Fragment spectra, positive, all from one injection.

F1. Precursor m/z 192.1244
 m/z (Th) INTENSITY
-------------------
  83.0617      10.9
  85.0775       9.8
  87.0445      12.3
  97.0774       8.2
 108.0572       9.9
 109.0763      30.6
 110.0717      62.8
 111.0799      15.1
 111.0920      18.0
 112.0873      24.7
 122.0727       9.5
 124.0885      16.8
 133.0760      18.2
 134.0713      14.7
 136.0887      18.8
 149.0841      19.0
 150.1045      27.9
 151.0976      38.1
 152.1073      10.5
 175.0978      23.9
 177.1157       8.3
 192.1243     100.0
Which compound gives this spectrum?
Ion formula C9H14N5+; adduct and structure open. Estimated probability 0.96. Retention time: 371 s.
Peak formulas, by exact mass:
97.0774 C5H9N2+ loss of C4H5N3
109.0763 C6H9N2+ loss of C3H5N3
110.0717 C5H8N3+ loss of C4H6N2
111.0920 C6H11N2+ loss of C3H3N3
112.0873 C5H10N3+ loss of C4H4N2
133.0760 C8H9N2+ loss of CH5N3
134.0713 C7H8N3+ loss of C2H6N2
151.0976 C7H11N4+ loss of C2H3N
175.0978 C9H11N4+ loss of NH3
192.1243 C9H14N5+ (precursor)

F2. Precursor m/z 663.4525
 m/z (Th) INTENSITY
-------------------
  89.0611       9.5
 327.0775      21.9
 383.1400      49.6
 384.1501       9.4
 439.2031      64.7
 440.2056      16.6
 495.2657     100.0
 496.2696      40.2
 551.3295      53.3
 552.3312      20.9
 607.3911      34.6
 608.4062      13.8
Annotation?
Level 2: Tris(2,4-di-tert-butylphenyl)phosphate | C42H63O4P | [M+H]+ | c1(C(C)(C)C)ccc(OP(=O)(Oc2ccc(C(C)(C)C)cc2C(C)(C)C)Oc2ccc(C(C)(C)C)cc2C(C)(C)C)c(C(C)(C)C)c1. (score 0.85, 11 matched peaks). Retention time: 372 s.
Peak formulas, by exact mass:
439.2031 C26H32O4P+
495.2657 C30H40O4P+
551.3295 C34H48O4P+
607.3911 C38H56O4P+ loss of C4H8

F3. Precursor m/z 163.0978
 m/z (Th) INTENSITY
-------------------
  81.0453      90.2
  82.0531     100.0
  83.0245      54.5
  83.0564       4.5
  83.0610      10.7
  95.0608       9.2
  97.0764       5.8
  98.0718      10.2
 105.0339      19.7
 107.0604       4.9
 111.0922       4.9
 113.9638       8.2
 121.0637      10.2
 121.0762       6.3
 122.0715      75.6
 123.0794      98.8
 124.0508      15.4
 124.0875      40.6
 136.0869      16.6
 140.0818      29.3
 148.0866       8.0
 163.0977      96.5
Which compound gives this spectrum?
Ion formula C8H11N4+; adduct and structure open. Estimated probability 1.00. Retention time: 374 s.
Peak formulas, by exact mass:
81.0453 C4H5N2+ loss of C4H6N2
83.0610 C4H7N2+ loss of C4H4N2
95.0608 C5H7N2+ loss of C3H4N2
97.0764 C5H9N2+ loss of C3H2N2
98.0718 C4H8N3+ loss of C4H3N
107.0604 C6H7N2+ loss of C2H4N2
121.0637 C6H7N3+•
121.0762 C7H9N2+ loss of CH2N2
122.0715 C6H8N3+ loss of C2H3N
123.0794 C6H9N3+•
124.0875 C6H10N3+ loss of C2HN
136.0869 C7H10N3+ loss of HCN
163.0977 C8H11N4+ (precursor)

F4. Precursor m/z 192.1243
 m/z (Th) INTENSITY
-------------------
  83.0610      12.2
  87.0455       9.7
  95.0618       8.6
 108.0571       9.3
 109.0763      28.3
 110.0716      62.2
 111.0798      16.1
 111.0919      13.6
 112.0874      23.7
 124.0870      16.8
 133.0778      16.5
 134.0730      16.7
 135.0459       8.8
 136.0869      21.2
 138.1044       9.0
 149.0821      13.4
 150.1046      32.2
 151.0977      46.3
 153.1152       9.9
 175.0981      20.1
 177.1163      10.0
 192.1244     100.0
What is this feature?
Ion formula C9H14N5+; adduct and structure open. Estimated probability 0.96. Retention time: 377 s.
Peak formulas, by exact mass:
83.0610 C4H7N2+
109.0763 C6H9N2+ loss of C3H5N3
110.0716 C5H8N3+ loss of C4H6N2
111.0919 C6H11N2+ loss of C3H3N3
112.0874 C5H10N3+ loss of C4H4N2
124.0870 C6H10N3+ loss of C3H4N2
136.0869 C7H10N3+ loss of C2H4N2
149.0821 C7H9N4+ loss of C2H5N
151.0977 C7H11N4+ loss of C2H3N
175.0981 C9H11N4+ loss of NH3
192.1244 C9H14N5+ (precursor)

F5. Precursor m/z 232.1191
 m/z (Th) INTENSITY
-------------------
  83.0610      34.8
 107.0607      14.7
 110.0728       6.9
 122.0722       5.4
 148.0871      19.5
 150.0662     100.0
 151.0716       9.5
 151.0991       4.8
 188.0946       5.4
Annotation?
Tentative composition C11H14N5O+. This ion alone may not settle the call. Estimated probability 0.86. Retention time: 377 s.
Peak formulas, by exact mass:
83.0610 C4H7N2+
107.0607 C6H7N2+
122.0722 C6H8N3+
148.0871 C8H10N3+ loss of C3H4N2O
150.0662 C7H8N3O+ loss of C4H6N2
151.0991 C7H11N4+ loss of C4H3NO
188.0946 C9H10N5+ loss of C2H4O

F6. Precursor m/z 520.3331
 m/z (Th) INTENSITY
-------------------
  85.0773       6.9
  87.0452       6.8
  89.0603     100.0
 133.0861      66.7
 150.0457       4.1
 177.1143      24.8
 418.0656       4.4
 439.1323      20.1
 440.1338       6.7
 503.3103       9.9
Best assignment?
[M+NH4]+ of C22H46O12: undecaethylene glycol, OCCOCCOCCOCCOCCOCCOCCOCCOCCOCCOCCO. Estimated probability 0.94. Retention time: 377 s.
Structure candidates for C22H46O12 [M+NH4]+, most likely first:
undecaethylene glycol, OCCOCCOCCOCCOCCOCCOCCOCCOCCOCCOCCO, p=0.94
none of these, p=0.06
Peak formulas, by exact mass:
87.0452 C4H7O2+
89.0603 C4H9O2+
133.0861 C6H13O3+

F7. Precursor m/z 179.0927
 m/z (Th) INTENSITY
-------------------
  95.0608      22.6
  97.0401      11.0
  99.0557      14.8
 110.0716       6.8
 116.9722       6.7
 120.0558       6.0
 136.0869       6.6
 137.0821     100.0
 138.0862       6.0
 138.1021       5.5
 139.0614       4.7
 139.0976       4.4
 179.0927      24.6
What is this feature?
Ion formula C8H11N4O+; adduct and structure open. Estimated probability 0.96. Retention time: 379 s.
Peak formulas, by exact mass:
95.0608 C5H7N2+ loss of C3H4N2O
97.0401 C4H5N2O+ loss of C4H6N2
99.0557 C4H7N2O+ loss of C4H4N2
110.0716 C5H8N3+ loss of C3H3NO
120.0558 C6H6N3+ loss of C2H5NO
136.0869 C7H10N3+ loss of HNCO
137.0821 C6H9N4+ loss of C2H2O
139.0614 C5H7N4O+ loss of C3H4
179.0927 C8H11N4O+ (precursor)

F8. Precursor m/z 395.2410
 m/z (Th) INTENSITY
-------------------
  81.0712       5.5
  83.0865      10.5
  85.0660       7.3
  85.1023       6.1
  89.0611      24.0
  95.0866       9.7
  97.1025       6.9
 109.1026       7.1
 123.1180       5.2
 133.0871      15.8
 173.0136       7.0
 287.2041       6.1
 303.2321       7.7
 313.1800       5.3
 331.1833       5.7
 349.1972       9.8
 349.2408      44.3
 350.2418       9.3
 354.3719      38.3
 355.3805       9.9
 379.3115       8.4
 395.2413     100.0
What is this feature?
No confident match or formula. Retention time: 381 s.

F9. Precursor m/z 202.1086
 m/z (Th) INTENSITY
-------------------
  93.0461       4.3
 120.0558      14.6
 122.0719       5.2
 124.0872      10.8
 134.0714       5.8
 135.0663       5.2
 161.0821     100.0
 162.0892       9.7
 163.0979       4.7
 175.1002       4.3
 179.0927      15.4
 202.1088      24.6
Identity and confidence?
Ion formula C10H12N5+; adduct and structure open. Estimated probability 0.99. Retention time: 383 s.
Peak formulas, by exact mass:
120.0558 C6H6N3+ loss of C4H6N2
122.0719 C6H8N3+ loss of C4H4N2
124.0872 C6H10N3+ loss of C4H2N2
134.0714 C7H8N3+ loss of C3H4N2
135.0663 C6H7N4+ loss of C4H5N
161.0821 C8H9N4+ loss of C2H3N
163.0979 C8H11N4+ loss of C2HN
202.1088 C10H12N5+ (precursor)

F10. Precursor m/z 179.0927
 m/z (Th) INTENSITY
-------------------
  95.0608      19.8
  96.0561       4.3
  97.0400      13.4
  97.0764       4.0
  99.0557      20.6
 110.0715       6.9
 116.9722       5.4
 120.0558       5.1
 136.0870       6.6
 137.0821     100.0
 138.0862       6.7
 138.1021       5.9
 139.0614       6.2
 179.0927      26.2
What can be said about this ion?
Ion formula C8H11N4O+; adduct and structure open. Estimated probability 0.96. Retention time: 385 s.
Peak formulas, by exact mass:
95.0608 C5H7N2+ loss of C3H4N2O
96.0561 C4H6N3+ loss of C4H5NO
97.0400 C4H5N2O+ loss of C4H6N2
97.0764 C5H9N2+ loss of C3H2N2O
99.0557 C4H7N2O+ loss of C4H4N2
110.0715 C5H8N3+ loss of C3H3NO
120.0558 C6H6N3+ loss of C2H5NO
136.0870 C7H10N3+ loss of HNCO
137.0821 C6H9N4+ loss of C2H2O
139.0614 C5H7N4O+ loss of C3H4
179.0927 C8H11N4O+ (precursor)

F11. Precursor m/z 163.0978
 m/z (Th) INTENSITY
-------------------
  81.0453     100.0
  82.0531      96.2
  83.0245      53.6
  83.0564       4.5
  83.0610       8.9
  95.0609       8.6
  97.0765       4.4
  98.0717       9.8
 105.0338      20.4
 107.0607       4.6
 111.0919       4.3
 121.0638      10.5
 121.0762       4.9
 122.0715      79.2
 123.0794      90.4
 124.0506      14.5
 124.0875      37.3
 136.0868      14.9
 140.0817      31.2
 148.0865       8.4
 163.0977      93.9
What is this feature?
Ion formula C8H11N4+; adduct and structure open. Estimated probability 1.00. Retention time: 388 s.
Peak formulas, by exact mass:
81.0453 C4H5N2+ loss of C4H6N2
83.0610 C4H7N2+ loss of C4H4N2
95.0609 C5H7N2+ loss of C3H4N2
97.0765 C5H9N2+ loss of C3H2N2
98.0717 C4H8N3+ loss of C4H3N
107.0607 C6H7N2+ loss of C2H4N2
121.0638 C6H7N3+•
121.0762 C7H9N2+ loss of CH2N2
122.0715 C6H8N3+ loss of C2H3N
123.0794 C6H9N3+•
124.0875 C6H10N3+ loss of C2HN
136.0868 C7H10N3+ loss of HCN
163.0977 C8H11N4+ (precursor)

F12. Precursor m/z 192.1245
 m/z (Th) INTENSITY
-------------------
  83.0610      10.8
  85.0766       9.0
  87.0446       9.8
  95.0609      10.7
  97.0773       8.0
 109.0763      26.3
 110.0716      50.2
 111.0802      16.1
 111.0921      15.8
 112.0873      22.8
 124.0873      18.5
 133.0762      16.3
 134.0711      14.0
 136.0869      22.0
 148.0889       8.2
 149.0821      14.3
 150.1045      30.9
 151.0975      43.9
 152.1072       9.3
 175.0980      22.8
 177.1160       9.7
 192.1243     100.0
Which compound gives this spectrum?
Ion formula C9H14N5+; adduct and structure open. Estimated probability 0.96. Retention time: 389 s.
Peak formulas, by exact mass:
83.0610 C4H7N2+
85.0766 C4H9N2+
95.0609 C5H7N2+ loss of C4H7N3
97.0773 C5H9N2+ loss of C4H5N3
109.0763 C6H9N2+ loss of C3H5N3
110.0716 C5H8N3+ loss of C4H6N2
111.0921 C6H11N2+ loss of C3H3N3
112.0873 C5H10N3+ loss of C4H4N2
124.0873 C6H10N3+ loss of C3H4N2
133.0762 C8H9N2+ loss of CH5N3
134.0711 C7H8N3+ loss of C2H6N2
136.0869 C7H10N3+ loss of C2H4N2
149.0821 C7H9N4+ loss of C2H5N
151.0975 C7H11N4+ loss of C2H3N
152.1072 C7H12N4+•
175.0980 C9H11N4+ loss of NH3
192.1243 C9H14N5+ (precursor)

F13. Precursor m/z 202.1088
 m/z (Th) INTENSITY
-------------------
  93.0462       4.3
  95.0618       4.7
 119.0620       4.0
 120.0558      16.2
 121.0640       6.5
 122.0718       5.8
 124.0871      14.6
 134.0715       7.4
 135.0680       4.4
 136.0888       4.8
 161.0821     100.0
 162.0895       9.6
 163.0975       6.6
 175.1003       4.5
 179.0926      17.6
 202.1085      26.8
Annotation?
Ion formula C10H12N5+; adduct and structure open. This ion alone may not settle the call. Estimated probability 0.95. Retention time: 389 s.
Peak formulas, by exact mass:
120.0558 C6H6N3+ loss of C4H6N2
122.0718 C6H8N3+ loss of C4H4N2
124.0871 C6H10N3+ loss of C4H2N2
134.0715 C7H8N3+ loss of C3H4N2
135.0680 C6H7N4+ loss of C4H5N
161.0821 C8H9N4+ loss of C2H3N
163.0975 C8H11N4+ loss of C2HN
202.1085 C10H12N5+ (precursor)

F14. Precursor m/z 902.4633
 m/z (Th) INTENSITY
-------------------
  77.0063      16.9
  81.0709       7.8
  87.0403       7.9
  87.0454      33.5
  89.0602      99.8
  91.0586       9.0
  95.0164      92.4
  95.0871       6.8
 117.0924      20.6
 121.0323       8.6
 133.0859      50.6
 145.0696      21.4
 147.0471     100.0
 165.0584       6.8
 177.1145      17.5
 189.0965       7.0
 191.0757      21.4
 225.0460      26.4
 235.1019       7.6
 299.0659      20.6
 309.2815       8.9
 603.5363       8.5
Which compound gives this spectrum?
No confident match or formula. Retention time: 390 s.

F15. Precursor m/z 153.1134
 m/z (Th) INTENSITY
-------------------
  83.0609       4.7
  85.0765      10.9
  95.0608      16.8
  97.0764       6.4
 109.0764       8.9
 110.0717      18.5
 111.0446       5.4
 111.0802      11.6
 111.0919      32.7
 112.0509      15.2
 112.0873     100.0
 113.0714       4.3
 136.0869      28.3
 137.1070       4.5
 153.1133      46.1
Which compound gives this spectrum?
Ion formula C7H13N4+; adduct and structure open. Estimated probability 1.00. Retention time: 391 s.
Peak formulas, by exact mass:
83.0609 C4H7N2+ loss of C3H6N2
85.0765 C4H9N2+ loss of C3H4N2
95.0608 C5H7N2+ loss of C2H6N2
97.0764 C5H9N2+ loss of C2H4N2
109.0764 C6H9N2+ loss of CH4N2
110.0717 C5H8N3+ loss of C2H5N
111.0919 C6H11N2+ loss of CH2N2
112.0873 C5H10N3+ loss of C2H3N
136.0869 C7H10N3+ loss of NH3
153.1133 C7H13N4+ (precursor)

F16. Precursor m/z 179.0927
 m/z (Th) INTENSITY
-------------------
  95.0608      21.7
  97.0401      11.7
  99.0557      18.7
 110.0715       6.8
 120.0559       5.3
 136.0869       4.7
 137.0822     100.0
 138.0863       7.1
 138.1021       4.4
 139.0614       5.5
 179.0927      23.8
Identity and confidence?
Ion formula C8H11N4O+; adduct and structure open. Estimated probability 0.96. Retention time: 391 s.
Peak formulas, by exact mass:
95.0608 C5H7N2+ loss of C3H4N2O
97.0401 C4H5N2O+ loss of C4H6N2
99.0557 C4H7N2O+ loss of C4H4N2
110.0715 C5H8N3+ loss of C3H3NO
120.0559 C6H6N3+ loss of C2H5NO
136.0869 C7H10N3+ loss of HNCO
137.0822 C6H9N4+ loss of C2H2O
139.0614 C5H7N4O+ loss of C3H4
179.0927 C8H11N4O+ (precursor)

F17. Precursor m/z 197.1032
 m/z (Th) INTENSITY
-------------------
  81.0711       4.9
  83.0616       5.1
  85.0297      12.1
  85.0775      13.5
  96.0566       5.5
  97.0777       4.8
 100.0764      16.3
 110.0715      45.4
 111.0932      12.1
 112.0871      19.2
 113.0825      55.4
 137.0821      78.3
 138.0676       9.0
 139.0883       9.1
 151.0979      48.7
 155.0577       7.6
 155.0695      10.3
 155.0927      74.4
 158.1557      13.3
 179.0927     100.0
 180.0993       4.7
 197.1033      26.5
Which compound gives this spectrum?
Likely formula C8H12N4O2 ([M+H]+, ion C8H13N4O2+). Estimated probability 0.86. Retention time: 393 s.
Peak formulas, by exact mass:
81.0711 C6H9+
83.0616 C4H7N2+
85.0297 C4H5O2+
96.0566 C4H6N3+
100.0764 C5H10NO+ loss of C3H3N3O
110.0715 C5H8N3+ loss of C3H5NO2
112.0871 C5H10N3+ loss of C3H3NO2
113.0825 C4H9N4+ loss of C4H4O2
137.0821 C6H9N4+ loss of C2H4O2
151.0979 C7H11N4+ loss of CH2O2
155.0577 C5H7N4O2+ loss of C3H6
155.0695 C6H9N3O2+•
155.0927 C6H11N4O+ loss of C2H2O
179.0927 C8H11N4O+ loss of H2O
197.1033 C8H13N4O2+ (precursor)

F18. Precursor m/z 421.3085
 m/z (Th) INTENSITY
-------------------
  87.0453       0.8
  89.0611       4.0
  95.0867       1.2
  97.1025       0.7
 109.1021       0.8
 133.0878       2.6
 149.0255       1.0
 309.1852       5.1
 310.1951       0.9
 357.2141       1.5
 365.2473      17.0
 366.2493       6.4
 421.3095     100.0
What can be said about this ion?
Unassigned. Retention time: 393 s.

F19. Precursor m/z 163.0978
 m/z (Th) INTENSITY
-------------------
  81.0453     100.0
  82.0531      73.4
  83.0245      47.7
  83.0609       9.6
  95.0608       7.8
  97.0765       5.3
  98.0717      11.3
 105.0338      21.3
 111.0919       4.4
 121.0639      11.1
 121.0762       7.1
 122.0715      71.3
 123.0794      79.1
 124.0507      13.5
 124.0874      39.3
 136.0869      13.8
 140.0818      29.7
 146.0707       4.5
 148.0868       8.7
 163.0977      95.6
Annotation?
Ion formula C8H11N4+; adduct and structure open. Estimated probability 1.00. Retention time: 394 s.
Peak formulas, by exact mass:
81.0453 C4H5N2+ loss of C4H6N2
83.0609 C4H7N2+ loss of C4H4N2
95.0608 C5H7N2+ loss of C3H4N2
97.0765 C5H9N2+ loss of C3H2N2
98.0717 C4H8N3+ loss of C4H3N
121.0639 C6H7N3+•
121.0762 C7H9N2+ loss of CH2N2
122.0715 C6H8N3+ loss of C2H3N
123.0794 C6H9N3+•
124.0874 C6H10N3+ loss of C2HN
136.0869 C7H10N3+ loss of HCN
163.0977 C8H11N4+ (precursor)

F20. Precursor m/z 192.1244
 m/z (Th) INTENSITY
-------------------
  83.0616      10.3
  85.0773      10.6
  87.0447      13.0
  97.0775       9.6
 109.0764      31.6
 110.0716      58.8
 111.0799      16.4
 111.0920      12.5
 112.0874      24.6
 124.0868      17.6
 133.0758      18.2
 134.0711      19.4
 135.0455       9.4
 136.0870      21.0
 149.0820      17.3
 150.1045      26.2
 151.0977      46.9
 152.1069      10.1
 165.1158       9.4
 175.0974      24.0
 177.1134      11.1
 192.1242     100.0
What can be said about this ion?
Ion formula C9H14N5+; adduct and structure open. Estimated probability 0.96. Retention time: 395 s.
Peak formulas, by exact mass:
83.0616 C4H7N2+
109.0764 C6H9N2+ loss of C3H5N3
110.0716 C5H8N3+ loss of C4H6N2
111.0920 C6H11N2+ loss of C3H3N3
112.0874 C5H10N3+ loss of C4H4N2
124.0868 C6H10N3+ loss of C3H4N2
133.0758 C8H9N2+ loss of CH5N3
134.0711 C7H8N3+ loss of C2H6N2
136.0870 C7H10N3+ loss of C2H4N2
149.0820 C7H9N4+ loss of C2H5N
151.0977 C7H11N4+ loss of C2H3N
152.1069 C7H12N4+•
192.1242 C9H14N5+ (precursor)

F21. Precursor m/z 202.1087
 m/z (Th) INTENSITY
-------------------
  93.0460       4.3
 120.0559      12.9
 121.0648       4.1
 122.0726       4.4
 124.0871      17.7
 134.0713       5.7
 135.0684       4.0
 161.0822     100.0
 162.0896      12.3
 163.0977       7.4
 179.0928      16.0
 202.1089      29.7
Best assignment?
Ion formula C10H12N5+; adduct and structure open. This ion alone may not settle the call. Estimated probability 0.91. Retention time: 395 s.
Peak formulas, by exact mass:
93.0460 C5H5N2+
120.0559 C6H6N3+ loss of C4H6N2
122.0726 C6H8N3+ loss of C4H4N2
124.0871 C6H10N3+ loss of C4H2N2
134.0713 C7H8N3+ loss of C3H4N2
161.0822 C8H9N4+ loss of C2H3N
163.0977 C8H11N4+ loss of C2HN
202.1089 C10H12N5+ (precursor)

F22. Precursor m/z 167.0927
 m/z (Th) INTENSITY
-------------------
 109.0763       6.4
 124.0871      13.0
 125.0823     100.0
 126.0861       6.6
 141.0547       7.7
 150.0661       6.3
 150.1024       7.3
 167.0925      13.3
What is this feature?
Ion formula C7H11N4O+; adduct and structure open. Estimated probability 0.98. Retention time: 396 s.
Peak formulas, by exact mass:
109.0763 C6H9N2+ loss of CH2N2O
124.0871 C6H10N3+ loss of HNCO
125.0823 C5H9N4+ loss of C2H2O
150.0661 C7H8N3O+ loss of NH3
167.0925 C7H11N4O+ (precursor)

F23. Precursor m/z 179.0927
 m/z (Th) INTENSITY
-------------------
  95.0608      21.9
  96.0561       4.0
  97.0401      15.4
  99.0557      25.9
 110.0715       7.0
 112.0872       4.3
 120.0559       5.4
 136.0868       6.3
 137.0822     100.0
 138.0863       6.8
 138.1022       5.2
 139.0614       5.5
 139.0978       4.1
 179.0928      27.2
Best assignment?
Ion formula C8H11N4O+; adduct and structure open. Estimated probability 0.96. Retention time: 397 s.
Peak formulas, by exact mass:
95.0608 C5H7N2+ loss of C3H4N2O
96.0561 C4H6N3+ loss of C4H5NO
97.0401 C4H5N2O+ loss of C4H6N2
99.0557 C4H7N2O+ loss of C4H4N2
110.0715 C5H8N3+ loss of C3H3NO
112.0872 C5H10N3+ loss of C3HNO
120.0559 C6H6N3+ loss of C2H5NO
136.0868 C7H10N3+ loss of HNCO
137.0822 C6H9N4+ loss of C2H2O
139.0614 C5H7N4O+ loss of C3H4
179.0928 C8H11N4O+ (precursor)

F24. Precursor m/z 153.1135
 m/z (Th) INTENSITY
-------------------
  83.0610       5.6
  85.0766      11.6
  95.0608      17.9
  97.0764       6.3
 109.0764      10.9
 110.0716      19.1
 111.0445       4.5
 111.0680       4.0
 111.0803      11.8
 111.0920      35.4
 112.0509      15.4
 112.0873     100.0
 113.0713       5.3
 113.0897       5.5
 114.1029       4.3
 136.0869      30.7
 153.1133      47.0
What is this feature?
Ion formula C7H13N4+; adduct and structure open. Estimated probability 1.00. Retention time: 398 s.
Peak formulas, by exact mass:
83.0610 C4H7N2+ loss of C3H6N2
85.0766 C4H9N2+ loss of C3H4N2
95.0608 C5H7N2+ loss of C2H6N2
97.0764 C5H9N2+ loss of C2H4N2
109.0764 C6H9N2+ loss of CH4N2
110.0716 C5H8N3+ loss of C2H5N
111.0920 C6H11N2+ loss of CH2N2
112.0873 C5H10N3+ loss of C2H3N
114.1029 C5H12N3+ loss of C2HN
136.0869 C7H10N3+ loss of NH3
153.1133 C7H13N4+ (precursor)

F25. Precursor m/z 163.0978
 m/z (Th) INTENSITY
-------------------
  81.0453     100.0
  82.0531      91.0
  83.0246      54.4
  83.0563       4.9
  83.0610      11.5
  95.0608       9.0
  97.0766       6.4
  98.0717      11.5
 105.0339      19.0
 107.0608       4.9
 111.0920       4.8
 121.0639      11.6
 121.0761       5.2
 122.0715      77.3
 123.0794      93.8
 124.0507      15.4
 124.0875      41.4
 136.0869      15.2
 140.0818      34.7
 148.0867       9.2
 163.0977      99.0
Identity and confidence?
Ion formula C8H11N4+; adduct and structure open. Estimated probability 1.00. Retention time: 400 s.
Peak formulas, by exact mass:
81.0453 C4H5N2+ loss of C4H6N2
83.0610 C4H7N2+ loss of C4H4N2
95.0608 C5H7N2+ loss of C3H4N2
97.0766 C5H9N2+ loss of C3H2N2
98.0717 C4H8N3+ loss of C4H3N
107.0608 C6H7N2+ loss of C2H4N2
121.0639 C6H7N3+•
121.0761 C7H9N2+ loss of CH2N2
122.0715 C6H8N3+ loss of C2H3N
123.0794 C6H9N3+•
124.0875 C6H10N3+ loss of C2HN
136.0869 C7H10N3+ loss of HCN
163.0977 C8H11N4+ (precursor)

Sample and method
Mass spectrometer: Orbitrap (Q-Exactive)
Study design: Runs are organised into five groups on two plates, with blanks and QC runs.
Sample metadata: run type: blank
Repository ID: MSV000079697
